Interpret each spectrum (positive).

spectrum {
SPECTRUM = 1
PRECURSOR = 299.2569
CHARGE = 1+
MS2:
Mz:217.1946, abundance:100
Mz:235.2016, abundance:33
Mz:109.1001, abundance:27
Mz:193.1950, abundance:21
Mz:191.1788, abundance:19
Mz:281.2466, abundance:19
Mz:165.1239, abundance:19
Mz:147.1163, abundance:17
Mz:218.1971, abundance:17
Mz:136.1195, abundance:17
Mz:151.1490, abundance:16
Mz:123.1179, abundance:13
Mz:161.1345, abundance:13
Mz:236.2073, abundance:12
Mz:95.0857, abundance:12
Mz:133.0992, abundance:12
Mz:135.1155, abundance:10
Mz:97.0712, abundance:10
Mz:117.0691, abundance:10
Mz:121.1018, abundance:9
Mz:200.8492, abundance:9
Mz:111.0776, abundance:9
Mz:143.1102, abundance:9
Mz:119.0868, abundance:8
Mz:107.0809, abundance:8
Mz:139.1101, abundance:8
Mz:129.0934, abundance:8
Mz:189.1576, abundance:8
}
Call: Ion formula C18H35O3+; adduct and structure open. tR 7.2 min.
Assigned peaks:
- 281.2466 C18H33O2+ loss of H2O
- 217.1946 C16H25+ loss of C2H10O3
- 193.1950 C14H25+ loss of C4H10O3
- 147.1163 C11H15+ loss of C7H20O3
- 135.1155 C10H15+ loss of C8H20O3
- 121.1018 C9H13+ loss of C9H22O3
- 117.0691 C9H9+ loss of C9H26O3
- 109.1001 C8H13+ loss of C10H22O3
- 95.0857 C7H11+

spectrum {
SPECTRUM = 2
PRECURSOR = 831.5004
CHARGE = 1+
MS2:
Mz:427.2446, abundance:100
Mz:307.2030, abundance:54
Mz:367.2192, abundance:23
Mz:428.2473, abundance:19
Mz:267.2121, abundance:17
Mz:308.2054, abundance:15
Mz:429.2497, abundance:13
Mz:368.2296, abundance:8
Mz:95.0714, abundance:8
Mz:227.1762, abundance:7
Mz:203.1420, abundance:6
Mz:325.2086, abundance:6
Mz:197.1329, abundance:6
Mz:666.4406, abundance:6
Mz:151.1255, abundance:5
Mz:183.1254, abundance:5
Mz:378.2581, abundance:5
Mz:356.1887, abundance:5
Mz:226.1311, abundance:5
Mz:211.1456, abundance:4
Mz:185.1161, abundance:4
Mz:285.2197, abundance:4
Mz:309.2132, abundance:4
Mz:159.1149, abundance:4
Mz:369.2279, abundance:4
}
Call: Ion formula C48H72NaO10+; adduct and structure open. tR 6.1 min.
Assigned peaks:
- 285.2197 C20H29O+
- 203.1420 C14H19O+
- 197.1329 C15H17+
- 185.1161 C10H17O3+

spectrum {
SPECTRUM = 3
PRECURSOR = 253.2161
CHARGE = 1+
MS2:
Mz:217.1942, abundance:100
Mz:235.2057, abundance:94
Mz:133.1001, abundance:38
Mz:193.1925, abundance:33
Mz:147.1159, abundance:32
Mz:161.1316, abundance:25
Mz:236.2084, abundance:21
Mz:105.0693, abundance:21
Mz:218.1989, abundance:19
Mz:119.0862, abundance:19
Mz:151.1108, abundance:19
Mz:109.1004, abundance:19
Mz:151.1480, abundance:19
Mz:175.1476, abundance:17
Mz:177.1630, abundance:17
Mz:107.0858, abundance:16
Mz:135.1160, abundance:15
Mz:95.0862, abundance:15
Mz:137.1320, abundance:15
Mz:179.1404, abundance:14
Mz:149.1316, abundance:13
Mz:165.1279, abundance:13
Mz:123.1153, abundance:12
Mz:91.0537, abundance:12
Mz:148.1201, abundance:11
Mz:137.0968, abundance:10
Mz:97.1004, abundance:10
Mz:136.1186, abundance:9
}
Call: Ion formula C16H29O2+; adduct and structure open. tR 5.0 min.
Assigned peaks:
- 235.2057 C16H27O+ loss of H2O
- 217.1942 C16H25+ loss of 2 H2O
- 177.1630 C13H21+ loss of C3H8O2
- 175.1476 C13H19+ loss of C3H10O2
- 151.1480 C11H19+ loss of C5H10O2
- 151.1108 C10H15O+ loss of C6H14O
- 149.1316 C11H17+ loss of C5H12O2
- 137.1320 C10H17+ loss of C6H12O2
- 135.1160 C10H15+ loss of C6H14O2
- 133.1001 C10H13+ loss of C6H16O2
- 109.1004 C8H13+ loss of C8H16O2
- 107.0858 C8H11+ loss of C8H18O2
- 105.0693 C8H9+ loss of C8H20O2
- 97.1004 C7H13+ loss of C9H16O2
- 95.0862 C7H11+ loss of C9H18O2
- 91.0537 C7H7+ loss of C9H22O2

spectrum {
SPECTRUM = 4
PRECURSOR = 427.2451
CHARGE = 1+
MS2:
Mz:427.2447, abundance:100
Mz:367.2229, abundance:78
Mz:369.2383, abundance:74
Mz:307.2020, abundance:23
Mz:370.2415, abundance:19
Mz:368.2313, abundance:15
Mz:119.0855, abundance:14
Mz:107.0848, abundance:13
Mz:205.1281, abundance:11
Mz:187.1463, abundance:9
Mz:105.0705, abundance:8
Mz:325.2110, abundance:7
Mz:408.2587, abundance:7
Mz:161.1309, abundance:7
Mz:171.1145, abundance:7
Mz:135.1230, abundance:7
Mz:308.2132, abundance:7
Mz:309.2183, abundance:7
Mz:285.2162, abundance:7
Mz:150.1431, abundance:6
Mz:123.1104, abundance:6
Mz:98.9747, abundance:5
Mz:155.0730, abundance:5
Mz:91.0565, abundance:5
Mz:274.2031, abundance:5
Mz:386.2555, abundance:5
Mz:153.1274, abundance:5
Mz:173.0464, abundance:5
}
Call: Ion formula C24H36NaO5+; adduct and structure open. tR 6.3 min.
Assigned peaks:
- 427.2447 precursor
- 369.2383 C22H34NaO3+ loss of C2H2O2
- 368.2313 C22H33NaO3+•
- 367.2229 C22H32NaO3+ loss of C2H4O2
- 325.2110 C20H30NaO2+ loss of C4H6O3
- 309.2183 C20H30NaO+ loss of C4H6O4
- 307.2020 C20H28NaO+ loss of C4H8O4
- 153.1274 C10H17O+
- 119.0855 C9H11+
- 107.0848 C8H11+
- 105.0705 C8H9+

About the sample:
Source: Alcyonacea (coral)
Acquired on: maXis 4G
Preparation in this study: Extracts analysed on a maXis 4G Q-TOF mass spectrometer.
Method: maXis 4G, LC-MS/MS
Material: coral extract
Data set: SIO coral
Keywords: coral
MassIVE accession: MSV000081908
